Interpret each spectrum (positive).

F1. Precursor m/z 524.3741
524.3696 52 C26H55NO7P+ precursor
504.9807 11
500.9821 13
465.6567 11
463.0587 9
353.2880 12
276.9042 10
184.0722 100 C5H15NO4P+
153.9480 10
97.1031 10 C7H13+
Interpretation: The ion is C26H55NO7P+. Likely class: Glycerophospholipids. (p = 0.98). Retention 6.6 min.

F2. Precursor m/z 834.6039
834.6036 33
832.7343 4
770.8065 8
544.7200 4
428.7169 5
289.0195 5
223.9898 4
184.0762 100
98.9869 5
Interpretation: Fragments are those of a phosphatidylcholine. Mass fits PC 40:6, C48H84NO8P, as [M+H]+. Retention 6.8 min.

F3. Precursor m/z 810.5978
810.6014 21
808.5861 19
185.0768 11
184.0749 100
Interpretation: Ion C46H85NO8P+, likely [M+H]+ of C46H84NO8P; structure open. (p = 0.91). Retention 6.8 min.

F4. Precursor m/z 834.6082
834.6043 26 C48H85NO8P+ precursor
832.5887 11
831.6819 16
745.7663 6
651.5344 7
590.5515 7
264.8606 7
215.1445 7 C15H19O+
185.1546 7 C11H21O2+
184.0742 100 C5H15NO4P+
Interpretation: PC 40:6, C48H84NO8P, [M+H]+; phosphatidylcholine by its class-specific fragments. Retention 6.9 min.

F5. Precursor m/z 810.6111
808.5836 20
185.0718 5
184.0734 100 C5H15NO4P+
Interpretation: Lipid: PC 38:4 (C46H84NO8P, [M+H]+). Retention 6.9 min.

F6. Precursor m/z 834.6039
834.6002 63 C48H85NO8P+ precursor
832.5538 9
773.5092 9
415.9412 8
392.7860 9
276.9470 10
186.0802 17
185.0763 14
184.0740 100 C5H15NO4P+
115.9647 9
Interpretation: PC 40:6, C48H84NO8P, [M+H]+; phosphatidylcholine by its class-specific fragments. Retention 7.0 min.

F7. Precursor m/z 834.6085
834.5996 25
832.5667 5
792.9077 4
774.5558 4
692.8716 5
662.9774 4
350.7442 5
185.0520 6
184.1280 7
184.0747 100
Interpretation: Lipid: PC 40:6 (C48H84NO8P, [M+H]+). Retention 7.0 min.

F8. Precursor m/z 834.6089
834.6098 33 C48H85NO8P+ precursor
728.1248 4
532.6411 5
398.3003 5
185.0699 6
184.0740 100 C5H15NO4P+
Interpretation: [M+H]+ of PC 40:6, C48H84NO8P (rule-based lipid annotation). Retention 7.1 min.

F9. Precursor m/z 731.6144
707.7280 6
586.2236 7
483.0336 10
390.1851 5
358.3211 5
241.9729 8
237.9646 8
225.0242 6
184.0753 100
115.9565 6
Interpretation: Lipid: SM 36:1;O2 (C41H83N2O6P, [M+H]+). Retention 7.1 min.

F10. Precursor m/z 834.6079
834.6013 24 C48H85NO8P+ precursor
832.5807 7
370.3490 5 C26H44N+
345.1931 5
185.0849 5
184.0743 100 C5H15NO4P+
125.0004 6 C2H6O4P+
Interpretation: PC 40:6, C48H84NO8P, [M+H]+; phosphatidylcholine by its class-specific fragments. Retention 7.2 min.

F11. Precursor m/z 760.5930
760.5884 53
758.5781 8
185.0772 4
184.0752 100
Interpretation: Fragments are those of a phosphatidylcholine. Mass fits PC 34:1, C42H82NO8P, as [M+H]+. Sum composition; the individual chains are not resolved. Retention 7.2 min.

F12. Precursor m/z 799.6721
799.6724 21 C46H92N2O6P+ precursor
796.5861 5
655.5847 5
454.8116 5
185.0760 12
184.0729 100 C5H15NO4P+
Interpretation: SM 41:2;O2, C46H91N2O6P, [M+H]+; sphingomyelin by its class-specific fragments. Only the total of carbons and double bonds is known. Retention 7.4 min.

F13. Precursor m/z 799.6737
799.6688 38 C46H92N2O6P+ precursor
797.6777 4
797.5694 6
796.5712 6
629.3582 4
406.2192 4
336.9964 4
250.2576 4
185.0766 17
184.0723 100 C5H15NO4P+
Interpretation: Fragments are those of a sphingomyelin. Mass fits SM 41:2;O2, C46H91N2O6P, as [M+H]+. Retention 7.5 min.

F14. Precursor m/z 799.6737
799.6725 20 C46H92N2O6P+ precursor
797.6755 5
796.5870 8
783.5767 5
447.7818 4
303.8539 5
185.0799 5
184.0752 100
113.0601 4 C6H9O2+
Interpretation: Fragments are those of a sphingomyelin. Mass fits SM 41:2;O2, C46H91N2O6P, as [M+H]+. Retention 7.5 min.

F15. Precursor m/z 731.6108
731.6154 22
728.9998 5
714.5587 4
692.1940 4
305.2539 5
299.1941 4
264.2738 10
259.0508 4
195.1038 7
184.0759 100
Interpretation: Lipid: SM 36:1;O2 (C41H83N2O6P, [M+H]+). Sum composition; the individual chains are not resolved. Retention 7.9 min.

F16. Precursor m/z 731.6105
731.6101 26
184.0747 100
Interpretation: SM 36:1;O2, C41H83N2O6P, [M+H]+; sphingomyelin by its class-specific fragments. Only the total of carbons and double bonds is known. Retention 8.0 min.

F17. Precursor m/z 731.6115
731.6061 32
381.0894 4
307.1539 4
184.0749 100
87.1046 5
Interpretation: Level 3: SM 36:1;O2 | C41H83N2O6P | [M+H]+. Retention 8.0 min.

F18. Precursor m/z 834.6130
834.6063 26 C48H85NO8P+ precursor
184.0734 100 C5H15NO4P+
Interpretation: Lipid PC 40:6 (C48H84NO8P, [M+H]+); chains and positions are not fixed. (p = 0.92). Retention 8.1 min.

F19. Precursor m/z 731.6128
534.7003 4
395.0148 4
369.3382 7
321.1569 4 C13H26N2O5P+
296.1864 4
205.9319 5
185.0858 7
184.0741 100 C5H15NO4P+
Interpretation: Level 3: SM 36:1;O2 | C41H83N2O6P | [M+H]+. Sum composition; the individual chains are not resolved. Retention 8.1 min.

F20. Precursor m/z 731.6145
711.5527 4
594.1744 6
589.5582 6
512.6758 6
400.7203 5
369.3553 8 C27H45+
277.1017 6
185.0792 5
184.0728 100 C5H15NO4P+
125.0290 9
Interpretation: SM 36:1;O2, C41H83N2O6P, [M+H]+; sphingomyelin by its class-specific fragments. Only the total of carbons and double bonds is known. Retention 8.1 min.

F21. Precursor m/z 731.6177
392.2815 5
184.0732 100 C5H15NO4P+
Interpretation: The ion is C41H84N2O6P+. Likely class: Sphingolipids. (p = 0.94). Retention 8.2 min.

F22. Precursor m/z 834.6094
834.6012 31 C48H85NO8P+ precursor
832.5956 8
185.0786 11
184.0742 100 C5H15NO4P+
Interpretation: Lipid: PC 40:6 (C48H84NO8P, [M+H]+). Retention 8.3 min.

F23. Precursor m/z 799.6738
799.6710 25 C46H92N2O6P+ precursor
797.5813 17
796.5938 8
785.7775 5
487.2965 4
348.1402 4
299.0435 5
195.1500 7
184.0736 100 C5H15NO4P+
143.9569 5
Interpretation: Fragments are those of a sphingomyelin. Mass fits SM 41:2;O2, C46H91N2O6P, as [M+H]+. Retention 8.4 min.

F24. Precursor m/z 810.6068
810.5969 50 C46H85NO8P+ precursor
808.5884 5
185.0757 4
184.0740 100 C5H15NO4P+
Interpretation: Lipid PC 38:4 (C46H84NO8P, [M+H]+); chains and positions are not fixed. (p = 0.95). Retention 8.6 min.

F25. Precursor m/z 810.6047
810.6040 38 C46H85NO8P+ precursor
184.0765 100 C12H10NO+
Interpretation: phosphatidylcholine; PC 38:4; C46H84NO8P; [M+H]+. Retention 8.7 min.

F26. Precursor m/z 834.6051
832.5912 15
791.5421 9
651.6016 10
650.5822 9
492.2347 9
281.0519 16
185.0807 23 C9H13O4+
184.0725 100 C5H15NO4P+
107.0889 14
104.1070 11 C5H14NO+
Interpretation: Level 3: PC 40:6 | C48H84NO8P | [M+H]+. Sum composition; the individual chains are not resolved. Retention 8.8 min.

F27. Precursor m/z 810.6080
808.5944 6
770.5743 4 C43H81NO8P+ loss of C3H4
627.5543 4
185.0771 8
184.0739 100 C5H15NO4P+
Interpretation: phosphatidylcholine; PC 38:4; C46H84NO8P; [M+H]+. Retention 8.9 min.

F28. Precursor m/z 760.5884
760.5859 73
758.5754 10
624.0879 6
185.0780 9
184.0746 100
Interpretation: [M+H]+ of PC 34:1, C42H82NO8P (rule-based lipid annotation). Retention 8.9 min.

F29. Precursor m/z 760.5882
760.5833 100 C42H83NO8P+ precursor
758.5987 6
405.3174 5
365.1535 6
289.2094 5
185.0717 5
184.0741 95 C5H15NO4P+
166.0627 4 C5H13NO3P+
126.0942 4
95.0925 5
Interpretation: PC 34:1, C42H82NO8P, [M+H]+; phosphatidylcholine by its class-specific fragments. Retention 9.0 min.

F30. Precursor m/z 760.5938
758.6331 7
758.5843 4
347.2584 5 C22H35O3+
337.2657 5
297.0836 5
185.0760 10
184.0737 100 C5H15NO4P+
166.0871 5 C9H12NO2+
Interpretation: Lipid: PC 34:1 (C42H82NO8P, [M+H]+). Retention 9.0 min.

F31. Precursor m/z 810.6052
808.5487 10
807.5804 7
748.5398 8
628.5228 6
624.5347 7
491.2931 10
433.3155 8
299.0564 7
185.0810 8 C9H13O4+
184.0735 100 C5H15NO4P+
Interpretation: Fragments are those of a phosphatidylcholine. Mass fits PC 38:4, C46H84NO8P, as [M+H]+. Retention 9.0 min.

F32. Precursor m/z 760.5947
760.5856 72 C42H83NO8P+ precursor
758.5696 5
757.5259 8
587.5453 5 C39H71O3+ loss of C3H12NO5P
319.1757 6
293.1377 11 C16H21O5+
283.0469 5
185.0746 7
184.0751 100
109.1034 6 C8H13+
Interpretation: Level 3: PC 34:1 | C42H82NO8P | [M+H]+. Retention 9.0 min.

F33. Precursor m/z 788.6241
786.6735 6
786.6307 7
685.7885 5
185.0799 5
184.0765 100 C12H10NO+
Interpretation: phosphatidylcholine; PC 36:1; C44H86NO8P; [M+H]+. Retention 9.1 min.

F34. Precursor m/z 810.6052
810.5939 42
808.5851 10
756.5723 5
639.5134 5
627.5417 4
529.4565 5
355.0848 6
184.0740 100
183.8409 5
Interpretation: The ion is C44H86NNaO8P+. Likely class: Glycerophospholipids. Another ion of the same compound would help confirm this. (p = 0.97). Retention 9.1 min.

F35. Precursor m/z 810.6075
808.7355 5
808.6055 8
751.5779 5
751.5181 10
627.5229 7
331.2152 7
185.0812 6
184.0730 100
146.9862 22 C4H4O4P+
86.0961 9 C5H12N+
Interpretation: The ion is C44H86NNaO8P+. (p = 0.95). Retention 9.1 min.

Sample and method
Organism or sample type: Homo sapiens
MS platform: maXis
Preparation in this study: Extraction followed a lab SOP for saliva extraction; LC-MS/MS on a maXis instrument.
Study design: Cultures of human cells and their media were analysed by LC-MS on a maXis instrument.
Sample: material: cell culture; method: maXis
Dataset: Human cell cultures
Keywords: cell cultures, media
